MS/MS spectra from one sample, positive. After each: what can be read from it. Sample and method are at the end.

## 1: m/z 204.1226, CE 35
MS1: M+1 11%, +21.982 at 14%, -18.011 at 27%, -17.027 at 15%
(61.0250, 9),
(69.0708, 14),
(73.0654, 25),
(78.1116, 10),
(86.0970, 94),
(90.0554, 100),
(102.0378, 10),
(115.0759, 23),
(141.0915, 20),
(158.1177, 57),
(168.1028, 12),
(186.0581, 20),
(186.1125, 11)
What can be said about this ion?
Composition C9H18NO4+; not identified further. Likely class: Carboxylic acids and derivatives. (p = 0.99). Elutes at 2.6 min.
Annotated peaks: 186.1125 = C9H16NO3+ | 168.1028 = C9H14NO2+ | 158.1177 = C8H16NO2+ | 141.0915 = C8H13O2+ | 115.0759 = C6H11O2+ | 90.0554 = C3H8NO2+ | 86.0970 = C5H12N+ | 73.0654 = C4H9O+ | 69.0708 = C5H9+

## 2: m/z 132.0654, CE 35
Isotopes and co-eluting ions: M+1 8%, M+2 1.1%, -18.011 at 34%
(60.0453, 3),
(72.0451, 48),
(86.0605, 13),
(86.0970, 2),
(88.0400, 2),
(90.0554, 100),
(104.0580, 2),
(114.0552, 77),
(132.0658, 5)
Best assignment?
C5H10NO3+; most likely C5H9NO3 as [M+H]+. No structure assigned. Likely class: Carboxylic acids and derivatives. (p = 1.00). Elutes at 4.0 min.
Chance of each structure for C5H9NO3 [M+H]+: 0.43 N-Acetyl-beta-alanine, CC(=O)NCCC(=O)O | 0.14 N-acetylalanine, CC(=O)NC(C)C(=O)O | 0.43 other
Annotated peaks: 132.0658 = C5H10NO3+ (precursor) | 114.0552 = C5H8NO2+ | 90.0554 = C3H8NO2+ | 86.0605 = C4H8NO+ | 72.0451 = C3H6NO+

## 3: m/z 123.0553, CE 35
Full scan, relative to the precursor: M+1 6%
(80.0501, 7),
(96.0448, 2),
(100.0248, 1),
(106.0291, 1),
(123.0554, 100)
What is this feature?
C6H6N2O, seen as [M+H]+; assigned to Nicotinamide, NC(=O)c1cccnc1. Likely class: Pyridines and derivatives. (p = 0.91). Elutes at 2.8 min.
Chance of each structure for C6H6N2O [M+H]+: 0.91 Nicotinamide, NC(=O)c1cccnc1 | 0.09 other
Annotated peaks: 123.0554 = C6H7N2O+ (precursor) | 106.0291 = C6H4NO+ | 96.0448 = C5H6NO+ | 80.0501 = C5H6N+

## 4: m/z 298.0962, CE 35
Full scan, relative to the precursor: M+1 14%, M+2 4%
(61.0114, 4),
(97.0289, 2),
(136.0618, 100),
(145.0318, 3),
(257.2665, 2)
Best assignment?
5'-methylthioadenosine, C11H15N5O3S, [M+H]+, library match (level 2). SMILES CSCC1OC(n2cnc3c(N)ncnc32)C(O)C1O. Compound class: 5-deoxyribonucleosides. Elutes at 2.4 min.
Annotated peaks: 145.0318 = C6H9O2S+ | 136.0618 = C5H6N5+ protonated adenine | 97.0289 = C5H5O2+ | 61.0114 = C2H5S+

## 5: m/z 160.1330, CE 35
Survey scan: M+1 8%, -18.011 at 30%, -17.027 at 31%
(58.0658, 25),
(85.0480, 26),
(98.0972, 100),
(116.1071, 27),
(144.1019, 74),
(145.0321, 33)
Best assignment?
Composition C8H18NO2+; not identified further. (p = 0.97). Elutes at 2.5 min.
Annotated peaks: 144.1019 = C7H14NO2+ | 116.1071 = C6H14NO+ | 98.0972 = C6H12N+ | 58.0658 = C3H8N+

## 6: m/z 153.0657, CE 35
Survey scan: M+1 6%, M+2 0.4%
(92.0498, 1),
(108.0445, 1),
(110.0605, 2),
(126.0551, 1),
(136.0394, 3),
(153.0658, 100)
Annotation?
C7H8N2O2, seen as [M+H]+; assigned to N1-Methyl-2-pyridone-5-carboxamide, Cn1cc(C(N)=O)ccc1=O. Likely class: Pyridines and derivatives. (p = 0.95). Elutes at 2.7 min.
Chance of each structure for C7H8N2O2 [M+H]+: 0.95 N1-Methyl-2-pyridone-5-carboxamide, Cn1cc(C(N)=O)ccc1=O | 0.05 other
Annotated peaks: 153.0658 = C7H9N2O2+ (precursor) | 136.0394 = C7H6NO2+ | 126.0551 = C6H8NO2+ | 110.0605 = C6H8NO+ | 108.0445 = C6H6NO+ | 92.0498 = C6H6N+

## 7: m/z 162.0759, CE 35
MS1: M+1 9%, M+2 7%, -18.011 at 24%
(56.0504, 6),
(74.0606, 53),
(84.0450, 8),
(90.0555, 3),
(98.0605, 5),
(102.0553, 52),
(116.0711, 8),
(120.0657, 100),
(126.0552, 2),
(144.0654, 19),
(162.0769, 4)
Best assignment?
C6H12NO4+; most likely C6H11NO4 as [M+H]+. No structure assigned. Likely class: Carboxylic acids and derivatives. (p = 0.99). Elutes at 4.1 min.
Chance of each structure for C6H11NO4 [M+H]+: 0.35 N-acetyl-threonine, CC(=O)NC(C(=O)O)C(C)O | 0.65 other
Annotated peaks: 162.0769 = C6H12NO4+ (precursor) | 144.0654 = C6H10NO3+ | 120.0657 = C4H10NO3+ | 116.0711 = C5H10NO2+ | 102.0553 = C4H8NO2+ | 98.0605 = C5H8NO+ | 84.0450 = C4H6NO+ | 74.0606 = C3H8NO+ | 56.0504 = C3H6N+

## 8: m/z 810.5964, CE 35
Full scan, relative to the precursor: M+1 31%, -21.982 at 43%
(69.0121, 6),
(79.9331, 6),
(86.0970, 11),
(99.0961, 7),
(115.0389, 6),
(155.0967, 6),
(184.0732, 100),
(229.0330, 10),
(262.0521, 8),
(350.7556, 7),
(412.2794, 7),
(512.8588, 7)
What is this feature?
phosphatidylcholine; PC 38:4; C46H84NO8P; [M+H]+. Sum composition; the individual chains are not resolved. Elutes at 4.0 min.
Annotated peaks: 184.0732 = C5H15NO4P+ | 115.0389 = C5H7O3+ | 86.0970 = C5H12N+

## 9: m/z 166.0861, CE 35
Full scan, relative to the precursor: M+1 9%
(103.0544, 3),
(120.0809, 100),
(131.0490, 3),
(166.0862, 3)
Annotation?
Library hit: Phenylalanine; C9H11NO2; [M+H]+; NC(Cc1ccccc1)C(=O)O. (Organic acids and derivatives / Carboxylic acids and derivatives). Elutes at 3.8 min.
Annotated peaks: 166.0862 = C9H12NO2+ (precursor) | 131.0490 = C9H7O+ | 120.0809 = C8H10N+ | 103.0544 = C8H7+

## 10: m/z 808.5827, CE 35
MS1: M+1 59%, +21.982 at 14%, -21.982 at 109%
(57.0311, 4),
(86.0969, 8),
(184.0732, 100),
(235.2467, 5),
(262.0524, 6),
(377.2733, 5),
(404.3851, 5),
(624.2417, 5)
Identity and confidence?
Lipid: PC 38:5 (C46H82NO8P, [M+H]+). Only the total of carbons and double bonds is known. Elutes at 3.2 min.
Annotated peaks: 184.0732 = C5H15NO4P+ | 86.0969 = C5H12N+

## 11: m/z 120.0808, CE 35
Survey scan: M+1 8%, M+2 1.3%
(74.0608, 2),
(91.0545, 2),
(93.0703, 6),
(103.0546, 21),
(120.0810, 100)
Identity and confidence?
Composition C8H10N+; not identified further. May be an in-source fragment. (p = 1.00). Elutes at 4.2 min.
Annotated peaks: 120.0810 = C8H10N+ (precursor) | 103.0546 = C8H7+ | 93.0703 = C7H9+ | 91.0545 = C7H7+

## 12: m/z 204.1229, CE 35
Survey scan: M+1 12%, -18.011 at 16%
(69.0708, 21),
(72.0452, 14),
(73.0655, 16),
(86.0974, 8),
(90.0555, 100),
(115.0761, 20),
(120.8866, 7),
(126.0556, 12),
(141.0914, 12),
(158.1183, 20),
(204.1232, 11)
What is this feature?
Composition C9H18NO4+; not identified further. Likely class: Carboxylic acids and derivatives. (p = 0.99). Elutes at 2.9 min.
Annotated peaks: 204.1232 = C9H18NO4+ (precursor) | 158.1183 = C8H16NO2+ | 141.0914 = C8H13O2+ | 126.0556 = C6H8NO2+ | 115.0761 = C6H11O2+ | 90.0555 = C3H8NO2+ | 86.0974 = C5H12N+ | 73.0655 = C4H9O+ | 72.0452 = C3H6NO+ | 69.0708 = C5H9+

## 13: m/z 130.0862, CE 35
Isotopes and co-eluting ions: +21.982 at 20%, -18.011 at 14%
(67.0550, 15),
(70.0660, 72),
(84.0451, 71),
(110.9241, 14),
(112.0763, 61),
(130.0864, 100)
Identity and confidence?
C6H12NO2+; most likely C6H11NO2 as [M+H]+. No structure assigned. (p = 0.81). Elutes at 2.7 min.
Chance of each structure for C6H11NO2 [M+H]+: 0.07 3-iminohexanoic acid, CCCC(=N)CC(=O)O | 0.05 vigabatrin, C=CC(N)CCC(=O)O | 0.88 other
Annotated peaks: 130.0864 = C6H12NO2+ (precursor) | 112.0763 = C6H10NO+ | 84.0451 = C4H6NO+ | 70.0660 = C4H8N+ | 67.0550 = C5H7+

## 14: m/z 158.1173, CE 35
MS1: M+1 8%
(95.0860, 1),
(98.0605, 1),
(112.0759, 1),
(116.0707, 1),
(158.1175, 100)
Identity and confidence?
C8H16NO2+; most likely C8H15NO2 as [M+H]+. No structure assigned. (p = 0.98). Elutes at 4.3 min.
Annotated peaks: 158.1175 = C8H16NO2+ (precursor) | 116.0707 = C5H10NO2+ | 112.0759 = C6H10NO+ | 98.0605 = C5H8NO+ | 95.0860 = C7H11+

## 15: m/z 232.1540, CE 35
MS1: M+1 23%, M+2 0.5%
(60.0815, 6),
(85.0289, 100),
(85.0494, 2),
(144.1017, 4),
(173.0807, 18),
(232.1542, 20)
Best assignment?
C11H22NO4, seen as [M]+: CAR 4:0. Belongs to acylcarnitine. Elutes at 3.2 min.
Annotated peaks: 232.1542 = C11H22NO4+ (precursor) | 173.0807 = C8H13O4+ | 144.1017 = C7H14NO2+ | 85.0289 = C4H5O2+ | 60.0815 = C3H10N+

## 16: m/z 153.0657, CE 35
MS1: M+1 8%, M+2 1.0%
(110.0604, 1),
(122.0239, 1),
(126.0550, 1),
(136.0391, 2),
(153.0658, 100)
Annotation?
C7H8N2O2, seen as [M+H]+; assigned to N1-Methyl-2-pyridone-5-carboxamide, Cn1cc(C(N)=O)ccc1=O. Likely class: Pyridines and derivatives. (p = 0.94). Elutes at 3.1 min.
Chance of each structure for C7H8N2O2 [M+H]+: 0.94 N1-Methyl-2-pyridone-5-carboxamide, Cn1cc(C(N)=O)ccc1=O | 0.06 other
Annotated peaks: 153.0658 = C7H9N2O2+ (precursor) | 136.0391 = C7H6NO2+ | 126.0550 = C6H8NO2+ | 122.0239 = C6H4NO2+ | 110.0604 = C6H8NO+

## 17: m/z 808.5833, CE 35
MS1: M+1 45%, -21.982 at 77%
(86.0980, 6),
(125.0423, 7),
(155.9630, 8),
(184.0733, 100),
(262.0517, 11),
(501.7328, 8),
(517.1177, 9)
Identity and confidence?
phosphatidylcholine; PC 38:5; C46H82NO8P; [M+H]+. Sum composition; the individual chains are not resolved. Elutes at 3.7 min.
Annotated peaks: 184.0733 = C5H15NO4P+

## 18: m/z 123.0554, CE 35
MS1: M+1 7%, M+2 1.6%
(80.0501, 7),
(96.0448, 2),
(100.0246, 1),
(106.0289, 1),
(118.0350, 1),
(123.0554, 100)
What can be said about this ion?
C6H6N2O, seen as [M+H]+; assigned to Nicotinamide, NC(=O)c1cccnc1. Likely class: Pyridines and derivatives. (p = 0.90). Elutes at 2.4 min.
Chance of each structure for C6H6N2O [M+H]+: 0.90 Nicotinamide, NC(=O)c1cccnc1 | 0.04 Isonicotinamide, NC(=O)c1ccncc1 | 0.06 other
Annotated peaks: 123.0554 = C6H7N2O+ (precursor) | 106.0289 = C6H4NO+ | 96.0448 = C5H6NO+ | 80.0501 = C5H6N+

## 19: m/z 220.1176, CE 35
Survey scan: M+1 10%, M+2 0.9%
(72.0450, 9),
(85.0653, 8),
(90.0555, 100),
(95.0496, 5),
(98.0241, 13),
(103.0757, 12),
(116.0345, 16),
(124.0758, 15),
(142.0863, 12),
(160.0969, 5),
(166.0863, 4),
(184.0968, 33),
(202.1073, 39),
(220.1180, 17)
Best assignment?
Level 2: pantothenic acid | C9H17NO5 | [M+H]+ | CC(C)(CO)C(O)C(=O)NCCC(=O)O Regioisomers cannot be ruled out by MS2. Belongs to Organooxygen compounds. Elutes at 3.6 min.
Annotated peaks: 220.1180 = C9H18NO5+ (precursor) | 202.1073 = C9H16NO4+ | 184.0968 = C9H14NO3+ | 166.0863 = C9H12NO2+ | 160.0969 = C7H14NO3+ (piece *CNC(=O)C(O)C(C)(C)CO) | 142.0863 = C7H12NO2+ | 124.0758 = C7H10NO+ | 116.0345 = C4H6NO3+ (piece *C(=O)NCCC(=O)O) | 103.0757 = C5H11O2+ (piece *C(O)C(C)(C)CO) | 98.0241 = C4H4NO2+ | 95.0496 = C6H7O+ | 90.0555 = C3H8NO2+ | 85.0653 = C5H9O+ | 72.0450 = C3H6NO+

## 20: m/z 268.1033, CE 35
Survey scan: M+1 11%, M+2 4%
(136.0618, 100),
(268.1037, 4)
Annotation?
Composition C10H14N5O4+; not identified further. (p = 0.99). Elutes at 3.9 min.
Chance of each structure for C10H13N5O4 [M+H]+: 0.27 Adenosine, Nc1ncnc2c1ncn2C1OC(CO)C(O)C1O | 0.05 2-(hydroxymethyl)-5-(2-imino-1H-purin-9-yl)oxolane-3,4-diol, N=c1nc2c(c[nH]1)ncn2C1OC(CO)C(O)C1O | 0.68 other
Annotated peaks: 268.1037 = C10H14N5O4+ (precursor) | 136.0618 = C5H6N5+

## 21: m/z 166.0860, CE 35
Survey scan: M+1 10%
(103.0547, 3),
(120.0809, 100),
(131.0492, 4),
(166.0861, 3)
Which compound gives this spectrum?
[M+H]+, C9H11NO2, NC(Cc1ccccc1)C(=O)O, Phenylalanine [level 2]. Compound class: Carboxylic acids and derivatives. Elutes at 4.2 min.
Annotated peaks: 166.0861 = C9H12NO2+ (precursor) | 131.0492 = C9H7O+ | 120.0809 = C8H10N+ | 103.0547 = C8H7+

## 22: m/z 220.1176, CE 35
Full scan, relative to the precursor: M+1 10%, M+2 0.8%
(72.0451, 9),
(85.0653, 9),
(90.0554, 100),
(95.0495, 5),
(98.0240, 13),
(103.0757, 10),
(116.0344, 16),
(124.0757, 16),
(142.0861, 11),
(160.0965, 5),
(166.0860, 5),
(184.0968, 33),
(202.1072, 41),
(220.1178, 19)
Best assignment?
pantothenic acid, C9H17NO5, [M+H]+, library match (level 2). SMILES CC(C)(CO)C(O)C(=O)NCCC(=O)O A positional isomer or stereoisomer could give the same spectrum. Belongs to Organooxygen compounds. Elutes at 3.2 min.
Annotated peaks: 220.1178 = C9H18NO5+ (precursor) | 202.1072 = C9H16NO4+ | 184.0968 = C9H14NO3+ | 166.0860 = C9H12NO2+ | 160.0965 = C7H14NO3+ (piece *CNC(=O)C(O)C(C)(C)CO) | 142.0861 = C7H12NO2+ | 124.0757 = C7H10NO+ | 116.0344 = C4H6NO3+ (piece *C(=O)NCCC(=O)O) | 103.0757 = C5H11O2+ (piece *C(O)C(C)(C)CO) | 98.0240 = C4H4NO2+ | 95.0495 = C6H7O+ | 90.0554 = C3H8NO2+ | 85.0653 = C5H9O+ | 72.0451 = C3H6NO+

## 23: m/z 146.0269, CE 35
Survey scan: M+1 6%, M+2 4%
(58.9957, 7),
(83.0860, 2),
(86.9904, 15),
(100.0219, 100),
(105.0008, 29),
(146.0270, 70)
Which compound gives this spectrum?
Composition C5H8NO2S+; not identified further. Likely class: Carboxylic acids and derivatives. (p = 1.00). Elutes at 2.8 min.
Annotated peaks: 146.0270 = C5H8NO2S+ (precursor) | 105.0008 = C3H5O2S+ | 100.0219 = C4H6NS+ | 86.9904 = C3H3OS+ | 58.9957 = C2H3S+

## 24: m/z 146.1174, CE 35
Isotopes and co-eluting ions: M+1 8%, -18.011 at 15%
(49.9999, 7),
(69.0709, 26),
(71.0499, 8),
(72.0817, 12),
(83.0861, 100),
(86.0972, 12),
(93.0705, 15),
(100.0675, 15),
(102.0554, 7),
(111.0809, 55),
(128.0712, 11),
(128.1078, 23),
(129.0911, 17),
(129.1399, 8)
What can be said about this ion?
Composition C7H16NO2+; not identified further. (p = 1.00). Elutes at 2.5 min.
Annotated peaks: 129.0911 = C7H13O2+ | 128.1078 = C7H14NO+ | 111.0809 = C7H11O+ | 102.0554 = C4H8NO2+ | 93.0705 = C7H9+ | 86.0972 = C5H12N+ | 83.0861 = C6H11+ | 72.0817 = C4H10N+ | 71.0499 = C4H7O+ | 69.0709 = C5H9+

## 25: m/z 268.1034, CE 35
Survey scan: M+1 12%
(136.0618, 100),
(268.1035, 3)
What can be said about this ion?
Composition C10H14N5O4+; not identified further. (p = 0.92). Elutes at 3.5 min.
Chance of each structure for C10H13N5O4 [M+H]+: 0.27 Adenosine, Nc1ncnc2c1ncn2C1OC(CO)C(O)C1O | 0.05 2-(hydroxymethyl)-5-(2-imino-1H-purin-9-yl)oxolane-3,4-diol, N=c1nc2c(c[nH]1)ncn2C1OC(CO)C(O)C1O | 0.68 other
Annotated peaks: 268.1035 = C10H14N5O4+ (precursor) | 136.0618 = C5H6N5+

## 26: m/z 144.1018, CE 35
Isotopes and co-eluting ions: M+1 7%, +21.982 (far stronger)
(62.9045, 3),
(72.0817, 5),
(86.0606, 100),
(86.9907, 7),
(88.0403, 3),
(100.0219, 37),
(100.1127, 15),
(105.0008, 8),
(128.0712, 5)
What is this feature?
Composition C7H14NO2+; not identified further. (p = 0.90). Elutes at 4.2 min.
Annotated peaks: 128.0712 = C6H10NO2+ | 100.1127 = C6H14N+ | 86.0606 = C4H8NO+ | 72.0817 = C4H10N+

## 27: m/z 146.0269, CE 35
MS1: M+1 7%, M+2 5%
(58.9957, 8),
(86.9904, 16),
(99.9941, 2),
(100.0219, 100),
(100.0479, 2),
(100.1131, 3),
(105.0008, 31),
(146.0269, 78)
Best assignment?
Composition C5H8NO2S+; not identified further. Likely class: Carboxylic acids and derivatives. (p = 1.00). Elutes at 3.4 min.
Annotated peaks: 146.0269 = C5H8NO2S+ (precursor) | 105.0008 = C3H5O2S+ | 100.0219 = C4H6NS+ | 86.9904 = C3H3OS+ | 58.9957 = C2H3S+

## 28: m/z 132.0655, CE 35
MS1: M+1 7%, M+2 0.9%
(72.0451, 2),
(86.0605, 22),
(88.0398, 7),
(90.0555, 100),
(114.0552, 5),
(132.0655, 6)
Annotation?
C5H10NO3+; most likely C5H9NO3 as [M+H]+. No structure assigned. Likely class: Carboxylic acids and derivatives. (p = 0.99). Elutes at 3.6 min.
Chance of each structure for C5H9NO3 [M+H]+: 0.37 N-acetylalanine, CC(=O)NC(C)C(=O)O | 0.63 other
Annotated peaks: 132.0655 = C5H10NO3+ (precursor) | 114.0552 = C5H8NO2+ | 90.0555 = C3H8NO2+ | 88.0398 = C3H6NO2+ | 86.0605 = C4H8NO+

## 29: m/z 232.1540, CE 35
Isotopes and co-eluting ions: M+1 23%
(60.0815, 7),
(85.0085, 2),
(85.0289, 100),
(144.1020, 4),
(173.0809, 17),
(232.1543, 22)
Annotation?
CAR 4:0, C11H22NO4, [M]+ (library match). Branching and the place of the chain on the backbone are not determined. Class: acylcarnitine. Elutes at 2.8 min.
Annotated peaks: 232.1543 = C11H22NO4+ (precursor) | 173.0809 = C8H13O4+ | 144.1020 = C7H14NO2+ | 85.0289 = C4H5O2+ | 60.0815 = C3H10N+

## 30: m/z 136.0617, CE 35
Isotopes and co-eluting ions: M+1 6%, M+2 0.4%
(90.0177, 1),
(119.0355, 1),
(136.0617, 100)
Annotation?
Composition C5H6N5+; not identified further. (p = 0.99). Elutes at 3.7 min.
Annotated peaks: 136.0617 = C5H6N5+ (precursor) | 119.0355 = C5H3N4+

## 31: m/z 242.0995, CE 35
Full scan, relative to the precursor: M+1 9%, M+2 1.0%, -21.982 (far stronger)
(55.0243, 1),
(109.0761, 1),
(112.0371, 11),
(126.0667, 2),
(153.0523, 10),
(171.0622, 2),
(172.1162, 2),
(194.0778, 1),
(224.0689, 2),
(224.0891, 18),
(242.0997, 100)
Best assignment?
[M+Na]+, C9H17NO5, C(=O)(NCCC(=O)O)C(O)C(C)(C)CO, pantothenic acid [level 2] Stereochemistry is not determined. Compound class: Organooxygen compounds. Elutes at 3.3 min.
Annotated peaks: 242.0997 = C9H17NNaO5+ (precursor) | 224.0891 = C9H15NNaO4+ | 194.0778 = C8H13NNaO3+ | 171.0622 = C6H12NaO4+ | 153.0523 = C6H10NaO3+ | 112.0371 = C3H7NNaO2+

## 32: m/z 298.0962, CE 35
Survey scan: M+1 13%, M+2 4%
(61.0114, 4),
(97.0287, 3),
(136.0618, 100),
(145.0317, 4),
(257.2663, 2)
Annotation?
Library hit: 5'-methylthioadenosine; C11H15N5O3S; [M+H]+; CSCC1OC(n2cnc3c(N)ncnc32)C(O)C1O. No standard was run, so an isomer is possible. Class: Nucleosides, nucleotides, and analogues / 5-deoxyribonucleosides. Elutes at 2.8 min.
Annotated peaks: 145.0317 = C6H9O2S+ | 136.0618 = C5H6N5+ protonated adenine | 97.0287 = C5H5O2+ | 61.0114 = C2H5S+

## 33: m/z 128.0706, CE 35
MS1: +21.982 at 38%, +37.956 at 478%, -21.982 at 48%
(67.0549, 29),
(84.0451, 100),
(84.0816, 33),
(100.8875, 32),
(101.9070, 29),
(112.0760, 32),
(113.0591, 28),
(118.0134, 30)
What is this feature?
Composition C6H10NO2+; not identified further. (p = 0.99). Elutes at 3.8 min.
Annotated peaks: 84.0816 = C5H10N+ | 84.0451 = C4H6NO+ | 67.0549 = C5H7+

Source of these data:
Source: Mus musculus
Mass spectrometer: Thermo Q Exactive Orbitrap
Study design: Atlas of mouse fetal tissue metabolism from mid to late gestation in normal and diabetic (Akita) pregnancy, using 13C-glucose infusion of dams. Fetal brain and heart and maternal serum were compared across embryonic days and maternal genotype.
Genotype: wild type dam
Time: embryonic day 15
Health: normal pregnancy (euglycemic)
Material: fetal brain
Treatment: 13C-glucose infusion of dam for 3 hours
Data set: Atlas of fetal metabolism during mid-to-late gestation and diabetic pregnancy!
